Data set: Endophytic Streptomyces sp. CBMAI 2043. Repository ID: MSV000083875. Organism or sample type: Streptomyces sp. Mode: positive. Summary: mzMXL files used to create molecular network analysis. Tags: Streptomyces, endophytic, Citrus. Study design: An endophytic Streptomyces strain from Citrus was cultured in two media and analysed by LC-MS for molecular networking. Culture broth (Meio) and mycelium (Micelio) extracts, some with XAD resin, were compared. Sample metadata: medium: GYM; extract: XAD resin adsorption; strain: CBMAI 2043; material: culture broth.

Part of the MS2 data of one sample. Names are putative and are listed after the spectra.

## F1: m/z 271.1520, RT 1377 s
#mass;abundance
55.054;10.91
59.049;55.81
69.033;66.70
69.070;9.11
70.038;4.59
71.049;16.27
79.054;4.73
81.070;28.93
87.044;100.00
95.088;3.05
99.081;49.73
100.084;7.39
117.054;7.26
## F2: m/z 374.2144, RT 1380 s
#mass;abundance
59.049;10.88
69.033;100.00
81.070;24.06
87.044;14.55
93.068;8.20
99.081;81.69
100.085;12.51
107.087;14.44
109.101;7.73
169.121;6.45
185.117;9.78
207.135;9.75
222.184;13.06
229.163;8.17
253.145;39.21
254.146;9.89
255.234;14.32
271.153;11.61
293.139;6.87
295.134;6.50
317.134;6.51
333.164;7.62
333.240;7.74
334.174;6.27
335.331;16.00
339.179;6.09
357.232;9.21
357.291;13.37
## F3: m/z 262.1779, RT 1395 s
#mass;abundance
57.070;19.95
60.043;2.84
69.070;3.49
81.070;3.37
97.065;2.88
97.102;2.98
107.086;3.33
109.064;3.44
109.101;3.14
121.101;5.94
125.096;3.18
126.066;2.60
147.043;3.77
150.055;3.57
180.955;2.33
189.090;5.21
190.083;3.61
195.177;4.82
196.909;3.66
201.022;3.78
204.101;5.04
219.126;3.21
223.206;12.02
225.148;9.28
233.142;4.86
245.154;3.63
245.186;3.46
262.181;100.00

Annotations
F1 (271.1520): Composition C14H23O5+; not identified further.
Chance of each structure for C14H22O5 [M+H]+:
  C=C(C)C(=O)OCC(CC)(CO)COC(=O)C(=C)C, p=11%
  none of these, p=89%
Fragment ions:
  117.054: C5H9O3+
  99.081: C6H11O+
  87.044: C4H7O2+
  81.070: C6H9+
  79.054: C6H7+
  71.049: C4H7O+
  69.070: C5H9+
  69.033: C4H5O+
  59.049: C3H7O+
  55.054: C4H7+
F2 (374.2144): Composition C18H32NO7+; not identified further. Likely class: Carboxylic acids and derivatives.
Fragment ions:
  339.179: C18H27O6+
  293.139: C16H21O5+
  271.153: C14H23O5+
  253.145: C17H19NO+•
  222.184: C14H24NO+
  185.117: C10H17O3+
  109.101: C8H13+
  99.081: C6H11O+
  87.044: C4H7O2+
  81.070: C6H9+
  69.033: C4H5O+
  59.049: C3H7O+
F3 (262.1779): Composition C16H24NO2+; not identified further.
Fragment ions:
  262.181: precursor
  245.154: C16H21O2+
  233.142: C14H19NO2+•
  219.126: C13H17NO2+•
  204.101: C12H14NO2+
  189.090: C12H13O2+
  150.055: C8H8NO2+
  125.096: C8H13O+
  121.101: C9H13+
  109.101: C8H13+
  109.064: C7H9O+
  107.086: C8H11+
  97.102: C7H13+
  97.065: C6H9O+
  81.070: C6H9+
  69.070: C5H9+
  57.070: C4H9+
